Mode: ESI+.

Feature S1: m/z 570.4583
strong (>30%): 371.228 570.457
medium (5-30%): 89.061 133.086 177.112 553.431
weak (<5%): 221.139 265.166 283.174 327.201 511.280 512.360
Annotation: Ion C29H64NO9+, likely [M+NH4]+ of C29H60O9; structure open. Likely class: Organooxygen compounds. Confidence 0.96. RT = 113 s.
Possible structures for C29H60O9 [M+NH4]+ (probability): CCCCCCCCCCCC(C)OCCOCCOCCOCCOCCOCCOCCOCCO 0.23 | CCCCCCCCCCCCCOCCOCCOCCOCCOCCOCCOCCOCCO 0.06 | CCCCCCC(CCCCCC)OCCOCCOCCOCCOCCOCCOCCOCCO (in silico) 0.03 | not listed 0.68

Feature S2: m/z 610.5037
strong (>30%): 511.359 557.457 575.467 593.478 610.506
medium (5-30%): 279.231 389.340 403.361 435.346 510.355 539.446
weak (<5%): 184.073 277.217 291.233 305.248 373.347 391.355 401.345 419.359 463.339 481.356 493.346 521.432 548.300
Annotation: Ion C36H68NO6+, likely [M+NH4]+ of C36H64O6; structure open. Confidence 0.98. RT = 113 s

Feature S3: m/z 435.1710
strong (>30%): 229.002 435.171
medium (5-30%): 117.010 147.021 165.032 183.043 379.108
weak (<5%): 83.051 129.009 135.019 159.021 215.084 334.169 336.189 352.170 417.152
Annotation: Ion C19H33O7P2+, likely [M+H]+ of C19H32O7P2; structure open. Likely class: Benzene and substituted derivatives. Confidence 0.94. RT = 114 s.
Possible structures for C19H32O7P2 [M+H]+ (probability): CC(C)(C)c1ccc(OP2OCC(CO)(COP(O)O)CO2)c(C(C)(C)C)c1 (in silico) 0.20 | not listed 0.80

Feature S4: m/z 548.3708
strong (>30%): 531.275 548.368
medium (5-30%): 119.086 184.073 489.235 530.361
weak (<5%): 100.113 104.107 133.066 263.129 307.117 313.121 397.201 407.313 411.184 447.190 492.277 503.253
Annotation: LPC 20:2, C28H54NO7P, [M+H]+; lysophosphatidylcholine by its class-specific fragments. RT = 115 s

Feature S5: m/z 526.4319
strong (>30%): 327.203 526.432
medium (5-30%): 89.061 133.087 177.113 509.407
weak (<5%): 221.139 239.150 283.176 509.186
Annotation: Ion C27H60NO8+, likely [M+NH4]+ of C27H56O8; structure open. Likely class: Organooxygen compounds. Confidence 0.92. RT = 116 s

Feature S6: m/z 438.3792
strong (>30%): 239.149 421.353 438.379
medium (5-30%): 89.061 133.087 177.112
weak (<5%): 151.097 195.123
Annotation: Ion C23H52NO6+, likely [M+NH4]+ of C23H48O6; structure open. Likely class: Organooxygen compounds. Confidence 0.98. RT = 124 s.
Possible structures for C23H48O6 [M+NH4]+ (probability): 2-[2-[2-[2-(2-tridecoxyethoxy)ethoxy]ethoxy]ethoxy]ethanol, CCCCCCCCCCCCCOCCOCCOCCOCCOCCO 0.20 | CCCCCCCCCCCC(C)OCCOCCOCCOCCOCCO (in silico) 0.08 | CC(C)CC(C)CCCC(C)CCOCCOCCOCCOCCOCCO 0.03 | not listed 0.69

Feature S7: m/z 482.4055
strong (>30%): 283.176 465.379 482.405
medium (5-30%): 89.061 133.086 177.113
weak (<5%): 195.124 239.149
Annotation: Ion C25H56NO7+, likely [M+NH4]+ of C25H52O7; structure open. Likely class: Organooxygen compounds. Confidence 0.94. RT = 125 s.
Possible structures for C25H52O7 [M+NH4]+ (probability): CCCCCCCCCCCCCOCCOCCOCCOCCOCCOCCO 0.22 | CCCCCCCCCCCC(C)OCCOCCOCCOCCOCCOCCO (in silico) 0.10 | not listed 0.68

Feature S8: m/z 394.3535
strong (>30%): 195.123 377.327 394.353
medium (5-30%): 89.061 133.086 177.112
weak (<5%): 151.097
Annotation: Ion C21H48NO5+, likely [M+NH4]+ of C21H44O5; structure open. Likely class: Organooxygen compounds. Confidence 0.95. RT = 126 s.
Possible structures for C21H44O5 [M+NH4]+ (probability): 2-[2-[2-(2-tridecoxyethoxy)ethoxy]ethoxy]ethanol, CCCCCCCCCCCCCOCCOCCOCCOCCO 0.26 | 2-[2-[2-[2-(11-methyldodecoxy)ethoxy]ethoxy]ethoxy]ethanol, CC(C)CCCCCCCCCCOCCOCCOCCOCCO 0.03 | not listed 0.71

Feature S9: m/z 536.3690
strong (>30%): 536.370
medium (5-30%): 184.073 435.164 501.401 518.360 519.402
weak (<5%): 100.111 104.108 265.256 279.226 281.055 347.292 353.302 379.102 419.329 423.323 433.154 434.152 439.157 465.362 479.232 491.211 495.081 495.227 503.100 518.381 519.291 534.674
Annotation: lysophosphatidylcholine; LPC 19:1; C27H54NO7P; [M+H]+. RT = 127 s

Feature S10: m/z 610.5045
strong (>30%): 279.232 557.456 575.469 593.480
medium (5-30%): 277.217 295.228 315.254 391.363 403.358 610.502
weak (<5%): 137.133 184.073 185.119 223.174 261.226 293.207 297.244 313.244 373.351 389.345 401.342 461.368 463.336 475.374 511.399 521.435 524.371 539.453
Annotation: Ion C36H68NO6+, likely [M+NH4]+ of C36H64O6; structure open. Confidence 0.98. RT = 137 s

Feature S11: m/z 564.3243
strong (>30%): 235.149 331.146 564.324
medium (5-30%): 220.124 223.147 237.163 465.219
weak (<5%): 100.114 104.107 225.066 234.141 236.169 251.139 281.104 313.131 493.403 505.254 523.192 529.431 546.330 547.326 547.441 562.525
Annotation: No confident match or formula. RT = 140 s

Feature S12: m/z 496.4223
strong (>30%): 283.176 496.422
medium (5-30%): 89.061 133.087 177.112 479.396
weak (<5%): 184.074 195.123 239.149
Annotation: Ion C26H58NO7+, likely [M+NH4]+ of C26H54O7; structure open. Likely class: Organooxygen compounds. Confidence 0.99. RT = 142 s.
Possible structures for C26H54O7 [M+NH4]+ (probability): 3,6,9,12,15,18-Hexaoxadotriacontan-1-ol, CCCCCCCCCCCCCCOCCOCCOCCOCCOCCOCCO 0.30 | CCCCCCCCCCCCC(C)OCCOCCOCCOCCOCCOCCO (in silico) 0.07 | not listed 0.63

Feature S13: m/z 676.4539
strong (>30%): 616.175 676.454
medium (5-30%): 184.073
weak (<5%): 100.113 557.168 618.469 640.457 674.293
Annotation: Unknown. RT = 143 s

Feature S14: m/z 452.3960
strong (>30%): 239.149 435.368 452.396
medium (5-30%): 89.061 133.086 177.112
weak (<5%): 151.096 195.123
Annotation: Ion C24H54NO6+, likely [M+NH4]+ of C24H50O6; structure open. Likely class: Organooxygen compounds. Confidence 0.98. RT = 153 s.
Possible structures for C24H50O6 [M+NH4]+ (probability): CCCCCCCCCCCCCCOCCOCCOCCOCCOCCO 0.43 | CCCCCCCCCCCCC(C)OCCOCCOCCOCCOCCO (in silico) 0.05 | not listed 0.52

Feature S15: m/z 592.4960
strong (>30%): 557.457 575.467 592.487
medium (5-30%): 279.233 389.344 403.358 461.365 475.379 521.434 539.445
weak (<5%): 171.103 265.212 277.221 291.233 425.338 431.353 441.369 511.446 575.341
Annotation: Ion C36H66NO5+, likely [M+NH4]+ of C36H62O5; structure open. Confidence 0.92. RT = 155 s

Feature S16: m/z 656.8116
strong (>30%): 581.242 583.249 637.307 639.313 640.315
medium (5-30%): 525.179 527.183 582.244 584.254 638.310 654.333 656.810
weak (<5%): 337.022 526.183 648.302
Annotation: No annotation. RT = 156 s

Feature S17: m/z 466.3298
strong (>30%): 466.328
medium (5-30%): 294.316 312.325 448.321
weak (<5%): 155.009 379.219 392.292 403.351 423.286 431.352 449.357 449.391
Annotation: Ion C23H49NO6P+, likely [M+H]+ of C23H48NO6P; structure open. Likely class: Glycerophospholipids. Confidence 0.98. RT = 171 s

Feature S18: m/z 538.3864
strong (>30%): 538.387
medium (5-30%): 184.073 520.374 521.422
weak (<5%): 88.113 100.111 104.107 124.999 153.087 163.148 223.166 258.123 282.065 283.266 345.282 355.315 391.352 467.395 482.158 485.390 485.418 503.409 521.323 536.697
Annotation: Level 3: LPC 19:0 | C27H56NO7P | [M+H]+. The spectrum gives chain length, not branching or attachment site. RT = 171 s

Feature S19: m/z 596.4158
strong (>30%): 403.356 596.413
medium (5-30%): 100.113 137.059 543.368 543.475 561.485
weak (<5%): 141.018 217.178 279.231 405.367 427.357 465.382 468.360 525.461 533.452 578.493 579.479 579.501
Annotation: Ion C33H58NO8+, likely [M+NH4]+ of C33H54O8; structure open. Confidence 0.97. RT = 171 s

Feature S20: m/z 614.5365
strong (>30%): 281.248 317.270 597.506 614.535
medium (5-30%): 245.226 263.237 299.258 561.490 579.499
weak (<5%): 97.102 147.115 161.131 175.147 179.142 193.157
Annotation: Ion C36H72NO6+, likely [M+NH4]+ of C36H68O6; structure open. Confidence 0.91. RT = 171 s

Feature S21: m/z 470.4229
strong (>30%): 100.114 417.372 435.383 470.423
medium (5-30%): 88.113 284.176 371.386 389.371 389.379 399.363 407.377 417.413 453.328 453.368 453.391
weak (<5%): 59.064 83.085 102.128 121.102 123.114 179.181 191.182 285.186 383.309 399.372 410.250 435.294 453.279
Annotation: Composition C28H56NO4+; not identified further. Likely class: Fatty Acyls. Confidence 0.99. RT = 173 s

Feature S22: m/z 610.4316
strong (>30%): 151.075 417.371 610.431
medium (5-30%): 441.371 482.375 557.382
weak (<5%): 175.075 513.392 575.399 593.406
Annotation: Ion C34H60NO8+, likely [M+NH4]+ of C34H56O8; structure open. Likely class: Prenol lipids. Confidence 1.00. RT = 180 s.
Possible structures for C34H56O8 [M+NH4]+ (probability): Cc1c(OC2OC(C(=O)O)C(O)C(O)C2O)cc2c(c1C)OC(C)(CCCC(C)CCCC(C)CCCC(C)C)CC2 (in silico) 0.19 | not listed 0.81

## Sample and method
Source: Homo sapiens
This injection: method: reversed-phase LC-MS, positive mode, QTOF; clinical group: healthy control; treatment: peak exercise; material: plasma
Study: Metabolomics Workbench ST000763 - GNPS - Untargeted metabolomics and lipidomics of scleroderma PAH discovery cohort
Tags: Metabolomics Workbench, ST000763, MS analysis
